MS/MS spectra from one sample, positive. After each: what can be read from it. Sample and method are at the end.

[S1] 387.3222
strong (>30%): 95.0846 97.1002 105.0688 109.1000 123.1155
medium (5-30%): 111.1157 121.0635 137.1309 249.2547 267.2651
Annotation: The ion is C26H43O2+. Retention 44.7 min.
Chance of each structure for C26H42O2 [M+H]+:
  2-phenylethenyl octadecanoate, CCCCCCCCCCCCCCCCCC(=O)OC=Cc1ccccc1 0.39
  1-Phenyl-1,3-eicosanedione, CCCCCCCCCCCCCCCCCC(=O)CC(=O)c1ccccc1 0.13
  (4-ethenylphenyl) octadecanoate, C=Cc1ccc(OC(=O)CCCCCCCCCCCCCCCCC)cc1 0.07
  other 0.41
Assigned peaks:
  95.0846 C7H11+
  97.1002 C7H13+
  105.0688 C8H9+
  109.1000 C8H13+
  111.1157 C8H15+
  121.0635 C8H9O+
  123.1155 C9H15+
  137.1309 C10H17+
  249.2547 C18H33+
  267.2651 C18H35O+

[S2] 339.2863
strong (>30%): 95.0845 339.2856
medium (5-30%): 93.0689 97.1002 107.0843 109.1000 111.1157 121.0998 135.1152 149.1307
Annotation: The ion is C21H39O3+. Retention 44.9 min.
Assigned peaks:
  93.0689 C7H9+
  95.0845 C7H11+
  97.1002 C7H13+
  107.0843 C8H11+
  109.1000 C8H13+
  111.1157 C8H15+
  121.0998 C9H13+
  135.1152 C10H15+
  149.1307 C11H17+
  339.2856 precursor

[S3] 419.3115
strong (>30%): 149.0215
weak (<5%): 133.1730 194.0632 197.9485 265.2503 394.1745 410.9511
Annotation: Ion C26H43O4+, likely [M+H]+ of C26H42O4; structure open. Class: Benzene and substituted derivatives. Retention 45.4 min.
Chance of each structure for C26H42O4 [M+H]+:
  Diisononyl phthalate, CC(C)CCCCCCOC(=O)c1ccccc1C(=O)OCCCCCCC(C)C 0.30
  Octyl decyl phthalate, CCCCCCCCCCOC(=O)c1ccccc1C(=O)OCCCCCCCC 0.06
  2-O-(5-methylhexyl) 1-O-undecyl benzene-1,2-dicarboxylate, CCCCCCCCCCCOC(=O)c1ccccc1C(=O)OCCCCC(C)C 0.05
  1-O-dodecyl 2-O-(4-methylpentyl) benzene-1,2-dicarboxylate, CCCCCCCCCCCCOC(=O)c1ccccc1C(=O)OCCCC(C)C 0.04
  Dinonyl phthalate, CCCCCCCCCOC(=O)c1ccccc1C(=O)OCCCCCCCCC 0.04
  other 0.51
Assigned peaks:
  149.0215 C8H5O3+

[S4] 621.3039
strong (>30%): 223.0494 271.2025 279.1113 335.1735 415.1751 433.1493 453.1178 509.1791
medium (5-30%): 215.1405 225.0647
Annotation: Ion C33H51O7P2+, likely [M+H]+ of C33H50O7P2; structure open. Class: Benzene and substituted derivatives. Retention 45.6 min.
Chance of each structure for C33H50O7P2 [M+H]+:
  CC(C)(C)c1ccc(OP2OCC3(CO2)COP(=O)(Oc2ccc(C(C)(C)C)cc2C(C)(C)C)OC3)c(C(C)(C)C)c1 0.30
  CC(C)(C)c1ccc(OP2(=O)OCC3(CO2)COP(=O)(c2ccc(C(C)(C)C)cc2C(C)(C)C)OC3)c(C(C)(C)C)c1 (in silico) 0.04
  other 0.66
Assigned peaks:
  215.1405 C15H19O+
  223.0494 C11H12O3P+
  225.0647 C11H14O3P+
  271.2025 C19H27O+
  279.1113 C15H20O3P+
  335.1735 C19H28O3P+
  415.1751 C20H33O5P2+
  433.1493 C19H31O7P2+
  453.1178 C21H27O7P2+
  509.1791 C25H35O7P2+

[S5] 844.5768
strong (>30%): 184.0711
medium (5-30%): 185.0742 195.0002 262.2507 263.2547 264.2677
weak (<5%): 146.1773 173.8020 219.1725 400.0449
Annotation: The ion is best explained as C49H83NO8P+. Retention 46.3 min.
Assigned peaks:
  184.0711 C5H15NO4P+
  219.1725 C15H23O+
  262.2507 C18H32N+

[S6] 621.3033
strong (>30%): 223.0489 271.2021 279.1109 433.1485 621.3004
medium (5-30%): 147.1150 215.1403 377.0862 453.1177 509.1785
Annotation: Ion C33H51O7P2+, likely [M+H]+ of C33H50O7P2; structure open. Retention 46.7 min.
Chance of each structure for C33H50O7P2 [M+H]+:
  CC(C)(C)c1ccc(OP2OCC3(CO2)COP(=O)(Oc2ccc(C(C)(C)C)cc2C(C)(C)C)OC3)c(C(C)(C)C)c1 0.30
  CC(C)(C)c1ccc(OP2(=O)OCC3(CO2)COP(=O)(c2ccc(C(C)(C)C)cc2C(C)(C)C)OC3)c(C(C)(C)C)c1 (in silico) 0.04
  other 0.66
Assigned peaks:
  147.1150 C11H15+
  215.1403 C15H19O+
  223.0489 C11H12O3P+
  271.2021 C19H27O+
  279.1109 C15H20O3P+
  377.0862 C15H23O7P2+
  433.1485 C19H31O7P2+
  453.1177 C21H27O7P2+
  509.1785 C25H35O7P2+
  621.3004 precursor

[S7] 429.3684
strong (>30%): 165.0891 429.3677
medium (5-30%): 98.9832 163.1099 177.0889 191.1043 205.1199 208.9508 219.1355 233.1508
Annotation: The ion is C29H49O2+. Class: Prenol lipids. Retention 47.1 min.
Assigned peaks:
  163.1099 C11H15O+
  165.0891 C10H13O2+
  177.0889 C11H13O2+
  191.1043 C12H15O2+
  205.1199 C13H17O2+
  219.1355 C14H19O2+
  233.1508 C15H21O2+
  429.3677 precursor

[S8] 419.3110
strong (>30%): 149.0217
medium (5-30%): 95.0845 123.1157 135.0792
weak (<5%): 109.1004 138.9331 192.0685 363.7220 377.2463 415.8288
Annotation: Ion C26H43O4+, likely [M+H]+ of C26H42O4; structure open. Class: Benzene and substituted derivatives. Retention 47.1 min.
Chance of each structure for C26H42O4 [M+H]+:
  Diisononyl phthalate, CC(C)CCCCCCOC(=O)c1ccccc1C(=O)OCCCCCCC(C)C 0.30
  Octyl decyl phthalate, CCCCCCCCCCOC(=O)c1ccccc1C(=O)OCCCCCCCC 0.03
  Dinonyl phthalate, CCCCCCCCCOC(=O)c1ccccc1C(=O)OCCCCCCCCC 0.03
  other 0.64
Assigned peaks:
  95.0845 C7H11+
  123.1157 C9H15+
  135.0792 C9H11O+
  149.0217 C8H5O3+

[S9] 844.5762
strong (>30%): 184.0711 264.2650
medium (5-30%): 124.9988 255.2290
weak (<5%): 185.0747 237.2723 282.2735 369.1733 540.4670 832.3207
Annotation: Precursor ion composition C49H83NO8P+; no structure assigned. Retention 47.3 min.
Assigned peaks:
  124.9988 C2H6O4P+
  184.0711 C5H15NO4P+
  255.2290 C16H31O2+
  264.2650 C18H34N+

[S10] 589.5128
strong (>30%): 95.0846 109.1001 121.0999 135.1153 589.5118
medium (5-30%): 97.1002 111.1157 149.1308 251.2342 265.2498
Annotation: The ion is C38H69O4+. Class: Glycerolipids. Retention 47.7 min.
Assigned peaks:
  95.0846 C7H11+
  97.1002 C7H13+
  109.1001 C8H13+
  111.1157 C8H15+
  121.0999 C9H13+
  135.1153 C10H15+
  149.1308 C11H17+
  251.2342 C17H31O+
  265.2498 C18H33O+
  589.5118 precursor

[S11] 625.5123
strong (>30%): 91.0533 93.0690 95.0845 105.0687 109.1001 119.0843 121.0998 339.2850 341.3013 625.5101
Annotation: Tentative composition C41H69O4+. Retention 47.8 min.
Assigned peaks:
  91.0533 C7H7+
  93.0690 C7H9+
  95.0845 C7H11+
  105.0687 C8H9+
  109.1001 C8H13+
  119.0843 C9H11+
  121.0998 C9H13+
  339.2850 C21H39O3+
  341.3013 C21H41O3+
  625.5101 precursor

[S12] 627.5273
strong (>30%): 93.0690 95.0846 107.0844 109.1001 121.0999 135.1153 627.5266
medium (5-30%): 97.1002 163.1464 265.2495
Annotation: Ion C41H71O4+, likely [M+H-H2O]+ of C41H72O5; structure open. Class: Glycerolipids. Retention 47.9 min.
Assigned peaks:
  93.0690 C7H9+
  95.0846 C7H11+
  97.1002 C7H13+
  107.0844 C8H11+
  109.1001 C8H13+
  121.0999 C9H13+
  135.1153 C10H15+
  163.1464 C12H19+
  265.2495 C18H33O+
  627.5266 precursor

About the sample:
Species: Homo sapiens
Mass spectrometer: LTQ Orbitrap Velos
Sample: treatment: pandemic H1N1 influenza virus (Cal04); strain: Calu-3; time: 12 h; material: cultured lung cells, lipid extract; method: lipidomics LC-MS/MS, positive mode, C18 column, LTQ Orbitrap Velos; extract: MPLEx chloroform/methanol, organic phase (lipids)
Dataset: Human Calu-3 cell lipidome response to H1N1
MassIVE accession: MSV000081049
